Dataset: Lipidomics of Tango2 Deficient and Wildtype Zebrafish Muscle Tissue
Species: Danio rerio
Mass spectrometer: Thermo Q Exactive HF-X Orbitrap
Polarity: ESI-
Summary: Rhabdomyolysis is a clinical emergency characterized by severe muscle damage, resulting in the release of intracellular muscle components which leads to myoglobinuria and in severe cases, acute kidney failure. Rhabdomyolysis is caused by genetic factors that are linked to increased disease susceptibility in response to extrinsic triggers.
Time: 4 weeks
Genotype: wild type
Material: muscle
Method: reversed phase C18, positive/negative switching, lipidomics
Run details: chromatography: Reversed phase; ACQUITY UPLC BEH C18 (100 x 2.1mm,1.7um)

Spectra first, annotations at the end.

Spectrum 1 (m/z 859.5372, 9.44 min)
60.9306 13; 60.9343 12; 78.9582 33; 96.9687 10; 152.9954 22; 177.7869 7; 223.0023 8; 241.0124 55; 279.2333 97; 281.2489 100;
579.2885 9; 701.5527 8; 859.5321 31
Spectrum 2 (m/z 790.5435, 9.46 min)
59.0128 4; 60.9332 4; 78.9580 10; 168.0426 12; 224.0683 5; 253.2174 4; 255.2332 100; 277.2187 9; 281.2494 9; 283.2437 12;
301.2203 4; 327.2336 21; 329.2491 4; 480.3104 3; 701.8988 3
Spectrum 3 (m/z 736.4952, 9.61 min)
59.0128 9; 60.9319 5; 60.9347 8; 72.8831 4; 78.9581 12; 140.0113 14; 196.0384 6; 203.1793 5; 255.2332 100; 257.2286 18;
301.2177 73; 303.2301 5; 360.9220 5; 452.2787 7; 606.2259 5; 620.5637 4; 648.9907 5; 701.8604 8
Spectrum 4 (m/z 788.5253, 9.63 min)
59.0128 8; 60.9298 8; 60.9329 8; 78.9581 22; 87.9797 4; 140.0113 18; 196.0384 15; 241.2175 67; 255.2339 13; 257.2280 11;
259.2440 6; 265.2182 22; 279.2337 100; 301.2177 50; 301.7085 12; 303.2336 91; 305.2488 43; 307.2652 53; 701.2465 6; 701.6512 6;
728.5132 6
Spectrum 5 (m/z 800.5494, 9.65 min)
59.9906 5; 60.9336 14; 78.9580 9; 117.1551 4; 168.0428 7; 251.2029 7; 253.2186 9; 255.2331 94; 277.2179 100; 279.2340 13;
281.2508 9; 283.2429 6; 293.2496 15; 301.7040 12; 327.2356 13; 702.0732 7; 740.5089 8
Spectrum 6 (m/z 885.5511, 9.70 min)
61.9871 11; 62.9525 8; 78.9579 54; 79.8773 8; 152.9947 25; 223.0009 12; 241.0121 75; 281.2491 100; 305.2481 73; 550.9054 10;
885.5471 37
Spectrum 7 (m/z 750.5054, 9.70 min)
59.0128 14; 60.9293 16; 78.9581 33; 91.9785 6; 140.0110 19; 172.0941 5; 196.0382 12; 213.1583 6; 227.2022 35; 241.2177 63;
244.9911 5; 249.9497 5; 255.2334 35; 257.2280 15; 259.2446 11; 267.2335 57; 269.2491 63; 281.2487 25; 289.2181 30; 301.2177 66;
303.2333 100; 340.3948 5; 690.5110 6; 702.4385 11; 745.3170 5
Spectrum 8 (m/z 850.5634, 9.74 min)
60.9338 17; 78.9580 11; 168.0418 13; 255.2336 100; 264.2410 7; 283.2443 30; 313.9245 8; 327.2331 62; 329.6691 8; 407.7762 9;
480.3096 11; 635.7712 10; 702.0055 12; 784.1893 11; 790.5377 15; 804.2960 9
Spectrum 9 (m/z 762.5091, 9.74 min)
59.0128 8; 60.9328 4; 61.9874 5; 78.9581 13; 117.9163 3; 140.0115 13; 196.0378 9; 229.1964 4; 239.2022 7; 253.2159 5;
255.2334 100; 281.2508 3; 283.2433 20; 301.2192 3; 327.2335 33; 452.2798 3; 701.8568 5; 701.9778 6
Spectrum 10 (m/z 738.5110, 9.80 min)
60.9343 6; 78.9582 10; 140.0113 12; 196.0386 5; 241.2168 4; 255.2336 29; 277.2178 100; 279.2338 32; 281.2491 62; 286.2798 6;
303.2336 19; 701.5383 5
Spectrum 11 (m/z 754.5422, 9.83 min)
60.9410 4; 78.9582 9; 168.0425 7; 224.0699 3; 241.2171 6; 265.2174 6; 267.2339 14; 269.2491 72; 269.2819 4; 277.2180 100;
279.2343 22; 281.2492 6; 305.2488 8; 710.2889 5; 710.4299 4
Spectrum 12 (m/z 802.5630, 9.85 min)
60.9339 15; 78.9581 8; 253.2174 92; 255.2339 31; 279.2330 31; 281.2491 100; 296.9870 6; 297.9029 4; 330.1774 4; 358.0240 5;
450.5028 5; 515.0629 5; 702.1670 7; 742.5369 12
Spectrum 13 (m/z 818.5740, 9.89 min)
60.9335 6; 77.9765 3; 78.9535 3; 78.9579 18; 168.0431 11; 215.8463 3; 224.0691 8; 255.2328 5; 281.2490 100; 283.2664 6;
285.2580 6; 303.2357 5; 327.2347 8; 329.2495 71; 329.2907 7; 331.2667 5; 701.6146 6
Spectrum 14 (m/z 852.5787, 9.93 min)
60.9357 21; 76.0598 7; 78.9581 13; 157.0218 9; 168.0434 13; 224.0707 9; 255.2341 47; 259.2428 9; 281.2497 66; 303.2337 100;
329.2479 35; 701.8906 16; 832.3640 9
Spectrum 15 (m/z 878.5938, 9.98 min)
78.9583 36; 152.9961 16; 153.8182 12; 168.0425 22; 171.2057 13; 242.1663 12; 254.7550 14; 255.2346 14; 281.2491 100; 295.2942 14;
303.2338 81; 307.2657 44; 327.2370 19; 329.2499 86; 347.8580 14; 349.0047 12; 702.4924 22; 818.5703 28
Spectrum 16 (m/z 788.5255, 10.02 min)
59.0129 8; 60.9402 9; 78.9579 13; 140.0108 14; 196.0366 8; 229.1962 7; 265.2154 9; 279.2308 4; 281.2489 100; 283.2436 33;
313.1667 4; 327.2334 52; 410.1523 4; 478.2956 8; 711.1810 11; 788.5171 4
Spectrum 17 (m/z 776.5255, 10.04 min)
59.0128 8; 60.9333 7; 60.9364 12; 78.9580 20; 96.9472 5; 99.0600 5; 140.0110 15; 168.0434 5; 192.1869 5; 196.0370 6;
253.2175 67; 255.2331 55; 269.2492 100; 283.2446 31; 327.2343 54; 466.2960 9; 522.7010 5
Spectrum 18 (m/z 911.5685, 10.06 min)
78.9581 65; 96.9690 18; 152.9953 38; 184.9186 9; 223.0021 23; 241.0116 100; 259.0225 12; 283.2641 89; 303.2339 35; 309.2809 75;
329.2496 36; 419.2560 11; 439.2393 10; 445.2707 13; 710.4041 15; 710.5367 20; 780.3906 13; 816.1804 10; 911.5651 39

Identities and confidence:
1 (859.5372): Level 3: PI 18:1_18:2 | C45H81O13P | [M-H]-. Double-bond positions are not determined.
Annotated peaks: 223.0023 C6H8O7P-; 241.0124 C6H10O8P-; 279.2333 C18H31O2-; 281.2489 C18H33O2-; 859.5321 precursor
2 (790.5435): C45H77NO8P-; most likely C45H78NO8P as [M-H]-. No structure assigned.
Annotated peaks: 168.0426 C8H8O4-•; 255.2332 C16H31O2-; 277.2187 C18H29O2-; 281.2494 C18H33O2-; 283.2437 C21H31-; 327.2336 C22H31O2-
Candidates for C45H78NO8P [M-H]-, with the chance of each: PE-NMe2(16:0/22:6(4Z,7Z,10Z,13Z,16Z,19Z)), CCC=CCC=CCC=CCC=CCC=CCC=CCCC(=O)OC(COC(=O)CCCCCCCCCCCCCCC)COP(=O)(O)OCCN(C)C: 0.22; PE-NMe2(22:6(4Z,7Z,10Z,13Z,16Z,19Z)/16:0), CCC=CCC=CCC=CCC=CCC=CCC=CCCC(=O)OCC(COP(=O)(O)OCCN(C)C)OC(=O)CCCCCCCCCCCCCCC: 0.17; something else: 0.61
3 (736.4952): Lipid: PE 16:0_20:5 (C41H72NO8P, [M-H]-).
Annotated peaks: 140.0113 C6H4O4-•; 196.0384 C5H11NO5P-; 255.2332 C16H31O2-; 257.2286 C19H29-; 301.2177 C20H29O2-; 452.2787 C21H43NO7P-
4 (788.5253): Fragments are those of a phosphatidylethanolamine. Mass fits PE 40:7, C45H76NO8P, as [M-H]-. Sum composition; the individual chains are not resolved.
Annotated peaks: 140.0113 C6H4O4-•; 196.0384 C5H11NO5P-; 241.2175 C15H29O2-; 255.2339 C16H31O2-; 257.2280 C19H29-; 259.2440 C19H31-; 265.2182 C17H29O2-; 279.2337 C18H31O2-; 301.2177 C20H29O2-; 303.2336 C20H31O2-; 305.2488 C20H33O2-; 307.2652 C20H35O2-
5 (800.5494): Ion formula C43H79NO10P-; adduct and structure open. Class: Glycerophospholipids.
Annotated peaks: 168.0428 C4H11NO4P-; 251.2029 C16H27O2-; 253.2186 C16H29O2-; 255.2331 C16H31O2-; 277.2179 C18H29O2-; 279.2340 C18H31O2-; 281.2508 C18H33O2-; 293.2496 C19H33O2-; 327.2356 C22H31O2-
6 (885.5511): Head-group and chain ions give phosphatidylinositol: PI 18:1_20:3, C47H83O13P, [M-H]-.
Annotated peaks: 241.0121 C6H10O8P-; 281.2491 C18H33O2-; 885.5471 precursor
7 (750.5054): phosphatidylethanolamine; PE 37:5; C42H74NO8P; [M-H]-. Only the total of carbons and double bonds is known.
Annotated peaks: 196.0382 C5H11NO5P-; 227.2022 C14H27O2-; 241.2177 C15H29O2-; 255.2334 C16H31O2-; 257.2280 C19H29-; 259.2446 C19H31-; 267.2335 C17H31O2-; 269.2491 C17H33O2-; 281.2487 C18H33O2-; 289.2181 C19H29O2-; 301.2177 C20H29O2-; 303.2333 C20H31O2-; 340.3948 C23H50N-
8 (850.5634): Level 3: PC 16:0_22:6 | C46H80NO8P | [M+HCOO]-. Chain lengths come from the fragments; sn-positions and double-bond positions are open.
Annotated peaks: 255.2336 C16H31O2-; 283.2443 C21H31-; 480.3096 C23H47NO7P-
9 (762.5091): PE 16:0_22:6, C43H74NO8P, [M-H]-; phosphatidylethanolamine by its class-specific fragments.
Annotated peaks: 140.0115 C2H7NO4P-; 196.0378 C5H11NO5P-; 229.1964 C17H25-; 239.2022 C15H27O2-; 255.2334 C16H31O2-; 283.2433 C21H31-; 327.2335 C22H31O2-
10 (738.5110): Lipid: PE 36:4 (C41H74NO8P, [M-H]-). Only the total of carbons and double bonds is known.
Annotated peaks: 140.0113 C6H4O4-•; 196.0386 C5H11NO5P-; 255.2336 C16H31O2-; 277.2178 C18H29O2-; 279.2338 C18H31O2-; 281.2491 C18H33O2-; 303.2336 C20H31O2-
11 (754.5422): C42H77NO8P-; most likely C42H78NO8P as [M-H]-. No structure assigned. Class: Glycerophospholipids.
Annotated peaks: 265.2174 C17H29O2-; 267.2339 C17H31O2-; 269.2491 C17H33O2-; 277.2180 C18H29O2-; 279.2343 C18H31O2-; 281.2492 C18H33O2-; 305.2488 C20H33O2-
12 (802.5630): Fragments are those of a phosphatidylcholine. Mass fits PC 16:1_18:1, C42H80NO8P, as [M+HCOO]-. Double-bond positions are not determined.
Annotated peaks: 253.2174 C16H29O2-; 255.2339 C16H31O2-; 279.2330 C18H31O2-; 281.2491 C18H33O2-
13 (818.5740): Ion formula C47H81NO8P-; adduct and structure open.
Annotated peaks: 168.0431 C4H11NO4P-; 281.2490 C18H33O2-; 283.2664 C18H35O2-; 327.2347 C22H31O2-; 329.2495 C22H33O2-; 331.2667 C22H35O2-; 701.6146 C45H81O5- loss of C2NO3P
14 (852.5787): C47H83NO10P-; most likely C46H82NO8P as [M+HCOO]-. No structure assigned.
Annotated peaks: 168.0434 C4H11NO4P-; 224.0707 C7H15NO5P-; 255.2341 C16H31O2-; 281.2497 C18H33O2-; 303.2337 C20H31O2-
15 (878.5938): Fragments are those of a phosphatidylcholine. Mass fits PC 40:6, C48H84NO8P, as [M+HCOO]-. Only the total of carbons and double bonds is known.
Annotated peaks: 152.9961 C3H6O5P-; 168.0425 C8H8O4-•; 255.2346 C16H31O2-; 281.2491 C18H33O2-; 303.2338 C20H31O2-; 307.2657 C20H35O2-; 329.2499 C22H33O2-; 702.4924 C41H69NO6P- loss of C8H16O4; 818.5703 C47H81NO8P- loss of C2H4O2
16 (788.5255): C45H75NO8P-; most likely C45H76NO8P as [M-H]-. No structure assigned. Class: Glycerophospholipids.
Annotated peaks: 229.1962 C17H25-; 281.2489 C18H33O2-; 283.2436 C21H31-; 327.2334 C22H31O2-; 478.2956 C23H45NO7P-
17 (776.5255): [M-H]- of PE 17:0_22:6, C44H76NO8P (rule-based lipid annotation). Chain lengths come from the fragments; sn-positions and double-bond positions are open.
Annotated peaks: 168.0434 C4H11NO4P-; 253.2175 C16H29O2-; 255.2331 C16H31O2-; 269.2492 C17H33O2-; 283.2446 C21H31-; 327.2343 C22H31O2-
18 (911.5685): Fragments are those of a phosphatidylinositol. Mass fits PI 40:5, C49H85O13P, as [M-H]-. Sum composition; the individual chains are not resolved.
Annotated peaks: 96.9690 H2O4P-; 223.0021 C6H8O7P-; 259.0225 C6H12O9P-; 303.2339 C20H31O2-; 309.2809 C20H37O2-; 329.2496 C22H33O2-; 710.4041 C34H63O13P-•; 710.5367 C41H74O9-•; 911.5651 precursor
